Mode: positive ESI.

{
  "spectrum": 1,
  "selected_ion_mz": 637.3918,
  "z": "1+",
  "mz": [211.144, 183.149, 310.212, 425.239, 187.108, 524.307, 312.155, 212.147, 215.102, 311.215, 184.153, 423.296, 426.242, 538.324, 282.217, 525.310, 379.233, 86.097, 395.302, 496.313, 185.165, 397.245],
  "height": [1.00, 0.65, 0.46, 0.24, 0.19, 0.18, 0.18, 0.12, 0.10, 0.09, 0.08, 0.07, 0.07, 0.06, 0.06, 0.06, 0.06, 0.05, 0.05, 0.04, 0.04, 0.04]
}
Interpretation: Likely formula C31H52N6O8 ([M+H]+, ion C31H53N6O8+). Estimated probability 0.96. Observed at 2.9 min.
Peak assignments: 86.097 = C5H12N+; 183.149 = C10H19N2O+; 185.165 = C10H21N2O+; 187.108 = C8H15N2O3+; 211.144 = C11H19N2O2+; 215.102 = C9H15N2O4+; 282.217 = C15H28N3O2+; 310.212 = C16H28N3O3+; 496.313 = C24H42N5O6+; 524.307 = C25H42N5O7+; 538.324 = C26H44N5O7+ (loss of C5H9NO)

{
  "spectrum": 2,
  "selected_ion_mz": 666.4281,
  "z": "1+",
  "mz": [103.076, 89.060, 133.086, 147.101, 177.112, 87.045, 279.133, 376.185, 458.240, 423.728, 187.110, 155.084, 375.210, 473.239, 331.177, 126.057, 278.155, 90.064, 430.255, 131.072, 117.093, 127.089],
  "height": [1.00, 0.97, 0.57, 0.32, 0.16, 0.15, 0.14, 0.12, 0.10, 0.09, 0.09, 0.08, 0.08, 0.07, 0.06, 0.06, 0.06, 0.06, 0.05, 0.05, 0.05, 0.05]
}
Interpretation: Likely formula C29H60O15 ([M+NH4]+, ion C29H64NO15+). Estimated probability 0.98. Observed at 3.0 min.
Candidates for C29H60O15 [M+NH4]+, with the chance of each: COCCOCCOCCOCCOCCOCCOCCOCCOCCOCCOCCOCCOCCOCCO (30%); other (70%)
Peak assignments: 87.045 = C4H7O2+; 89.060 = C4H9O2+; 103.076 = C5H11O2+; 133.086 = C6H13O3+; 147.101 = C7H15O3+; 177.112 = C8H17O4+; 278.155 = C19H20NO+; 331.177 = C16H27O7+

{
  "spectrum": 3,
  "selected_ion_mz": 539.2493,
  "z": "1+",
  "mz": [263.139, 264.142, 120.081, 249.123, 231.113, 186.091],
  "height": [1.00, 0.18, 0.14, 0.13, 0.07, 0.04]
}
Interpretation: Composition C28H35N4O7+; not identified further. Estimated probability 1.00. Observed at 3.2 min.
Peak assignments: 120.081 = C8H10N+; 186.091 = C12H12NO+; 231.113 = C13H15N2O2+; 249.123 = C13H17N2O3+; 263.139 = C14H19N2O3+

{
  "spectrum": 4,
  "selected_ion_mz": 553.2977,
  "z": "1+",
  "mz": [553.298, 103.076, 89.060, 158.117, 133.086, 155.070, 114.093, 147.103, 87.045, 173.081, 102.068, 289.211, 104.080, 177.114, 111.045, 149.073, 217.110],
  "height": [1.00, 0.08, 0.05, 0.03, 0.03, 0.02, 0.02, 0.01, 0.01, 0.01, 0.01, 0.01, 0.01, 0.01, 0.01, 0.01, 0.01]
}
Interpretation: Likely formula C24H50O11 ([M+K]+, ion C24H50KO11+). Class: Organooxygen compounds. This ion alone may not settle the call. Estimated probability 0.91. Observed at 3.7 min.
Peak assignments: 87.045 = C4H7O2+; 89.060 = C4H9O2+; 103.076 = C5H11O2+; 111.045 = C6H7O2+; 133.086 = C6H13O3+; 149.073 = C8H14K+; 553.298 = C24H50KO11+ precursor

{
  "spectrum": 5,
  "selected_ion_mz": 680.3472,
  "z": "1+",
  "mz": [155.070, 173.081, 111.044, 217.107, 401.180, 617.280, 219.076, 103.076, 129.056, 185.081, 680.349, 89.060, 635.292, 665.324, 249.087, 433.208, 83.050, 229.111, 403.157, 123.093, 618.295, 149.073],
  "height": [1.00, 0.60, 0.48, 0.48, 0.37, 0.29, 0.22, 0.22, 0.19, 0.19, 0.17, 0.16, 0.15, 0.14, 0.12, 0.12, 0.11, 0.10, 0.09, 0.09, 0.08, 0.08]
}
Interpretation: C37H43FN9O3+ fits the precursor and fragments; [M+H]+ of C37H42FN9O3. Structure not assigned. Observed at 4.4 min.
Peak assignments: 83.050 = C5H7O+; 103.076 = C5H11O2+; 111.044 = C6H7O2+; 123.093 = C4H12FN2O+; 129.056 = C4H6FN4+; 149.073 = C5H10FN2O2+; 217.107 = C9H11N7+•; 229.111 = C9H14FN4O2+; 617.280 = C35H34FN8O2+ (loss of C2H9NO); 618.295 = C34H36N9O3+ (loss of C3H7F); 635.292 = C35H36FN8O3+ (loss of C2H7N); 665.324 = C36H40FN9O3+•; 680.349 = C37H43FN9O3+ precursor

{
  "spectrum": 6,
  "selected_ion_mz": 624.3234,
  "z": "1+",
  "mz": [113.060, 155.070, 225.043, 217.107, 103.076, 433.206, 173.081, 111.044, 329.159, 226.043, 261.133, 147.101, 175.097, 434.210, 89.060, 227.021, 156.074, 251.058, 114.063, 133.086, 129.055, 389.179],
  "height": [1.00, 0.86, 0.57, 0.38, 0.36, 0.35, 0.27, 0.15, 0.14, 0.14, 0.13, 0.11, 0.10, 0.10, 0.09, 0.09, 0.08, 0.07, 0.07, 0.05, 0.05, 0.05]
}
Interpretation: Not annotated. Observed at 4.6 min.

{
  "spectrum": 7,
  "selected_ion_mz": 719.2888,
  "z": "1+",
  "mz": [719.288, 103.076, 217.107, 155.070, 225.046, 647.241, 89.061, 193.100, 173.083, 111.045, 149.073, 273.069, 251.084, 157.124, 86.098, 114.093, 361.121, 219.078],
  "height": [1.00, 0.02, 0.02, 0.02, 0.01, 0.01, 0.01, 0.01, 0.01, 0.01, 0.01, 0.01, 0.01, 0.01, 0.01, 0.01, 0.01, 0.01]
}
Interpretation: No annotation. Observed at 4.7 min.

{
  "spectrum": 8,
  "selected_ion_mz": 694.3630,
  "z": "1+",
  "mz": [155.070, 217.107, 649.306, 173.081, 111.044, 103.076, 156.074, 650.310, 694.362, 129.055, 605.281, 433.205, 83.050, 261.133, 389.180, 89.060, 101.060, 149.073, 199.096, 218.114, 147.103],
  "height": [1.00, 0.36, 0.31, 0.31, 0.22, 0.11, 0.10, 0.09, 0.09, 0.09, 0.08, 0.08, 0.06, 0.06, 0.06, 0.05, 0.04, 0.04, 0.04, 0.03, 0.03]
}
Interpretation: Formula only (level 4): C38H44FN9O3, [M+H]+. Observed at 5.4 min.
Peak assignments: 83.050 = C5H7O+; 101.060 = C5H9O2+; 103.076 = C5H11O2+; 111.044 = C6H7O2+; 129.055 = C6H9O3+; 149.073 = C5H10FN2O2+; 217.107 = C9H11N7+•; 605.281 = C34H34FN8O2+ (loss of C4H11NO); 649.306 = C36H38FN8O3+ (loss of C2H7N); 694.362 = C38H45FN9O3+ precursor

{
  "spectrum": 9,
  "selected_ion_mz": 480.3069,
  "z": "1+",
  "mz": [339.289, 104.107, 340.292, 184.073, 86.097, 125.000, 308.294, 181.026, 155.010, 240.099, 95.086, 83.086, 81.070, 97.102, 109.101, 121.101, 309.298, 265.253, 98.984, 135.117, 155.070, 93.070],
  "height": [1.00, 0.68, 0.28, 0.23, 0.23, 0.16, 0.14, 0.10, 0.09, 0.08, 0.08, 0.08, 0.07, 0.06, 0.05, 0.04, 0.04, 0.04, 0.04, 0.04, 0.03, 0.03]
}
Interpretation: Composition C23H47NO7P+; not identified further. Class: Glycerophospholipids. Estimated probability 1.00. Observed at 6.2 min.
Peak assignments: 81.070 = C6H9+; 83.086 = C6H11+; 86.097 = C5H12N+; 95.086 = C7H11+; 97.102 = C7H13+; 104.107 = C5H14NO+; 109.101 = C8H13+; 121.101 = C9H13+; 125.000 = C2H6O4P+; 155.010 = C3H8O5P+; 181.026 = C5H10O5P+; 184.073 = C5H15NO4P+; 240.099 = C8H19NO5P+; 265.253 = C18H33O+; 308.294 = C20H38NO+; 339.289 = C21H39O3+

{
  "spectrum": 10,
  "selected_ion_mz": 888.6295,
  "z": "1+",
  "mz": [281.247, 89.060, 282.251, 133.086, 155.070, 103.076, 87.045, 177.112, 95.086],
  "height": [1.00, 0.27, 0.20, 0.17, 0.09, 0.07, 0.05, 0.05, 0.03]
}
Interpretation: C48H91NO11P+ fits the precursor and fragments; [M+NH4]+ of C48H87O11P. Structure not assigned. Observed at 7.3 min.
Peak assignments: 87.045 = C4H7O2+; 103.076 = C5H11O2+; 281.247 = C18H33O2+

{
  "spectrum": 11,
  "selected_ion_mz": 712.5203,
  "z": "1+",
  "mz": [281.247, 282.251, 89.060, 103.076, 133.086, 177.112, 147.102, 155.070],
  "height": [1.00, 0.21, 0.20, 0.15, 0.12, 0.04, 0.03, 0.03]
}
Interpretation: Likely formula C36H70O12 ([M+NH4]+, ion C36H74NO12+). Class: Fatty Acyls. Estimated probability 0.94. Observed at 7.4 min.
Candidates for C36H70O12 [M+NH4]+, with the chance of each: CCCCCCC(O)CC=CCCCCCCCC(=O)OCCOCCOCCOCCOCCOCCOCCOCCOCCO (in silico) (7%); CCCCCCC=CCCCCCCCC(=O)OCCOCCOCCOCCOCCOCCOCCOCCOCCOCCO (in silico) (3%); other (90%)
Peak assignments: 89.060 = C4H9O2+; 103.076 = C5H11O2+; 133.086 = C6H13O3+; 281.247 = C18H33O2+

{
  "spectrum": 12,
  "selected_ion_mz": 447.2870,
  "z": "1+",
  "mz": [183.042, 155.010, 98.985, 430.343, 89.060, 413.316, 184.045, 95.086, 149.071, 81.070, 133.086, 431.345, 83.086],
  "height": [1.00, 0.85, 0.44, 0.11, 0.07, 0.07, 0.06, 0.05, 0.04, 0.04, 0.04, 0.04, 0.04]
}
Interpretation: Composition C23H44O6P+; not identified further. This ion alone may not settle the call. Estimated probability 0.93. Observed at 7.5 min.
Peak assignments: 81.070 = C6H9+; 95.086 = C7H11+; 98.985 = H4O4P+; 155.010 = C3H8O5P+; 183.042 = C5H12O5P+

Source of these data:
Organism or sample type: Homo sapiens
MS platform: Q Exactive
Preparation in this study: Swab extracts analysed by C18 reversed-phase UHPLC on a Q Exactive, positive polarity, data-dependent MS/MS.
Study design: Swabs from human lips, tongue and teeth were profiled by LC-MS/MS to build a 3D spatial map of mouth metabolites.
Run details: method: C18 RP-UHPLC, Q Exactive, positive mode; material: mouth swab
Dataset: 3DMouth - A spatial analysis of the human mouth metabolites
Tags: Human, Swab, Mouth, Teeth
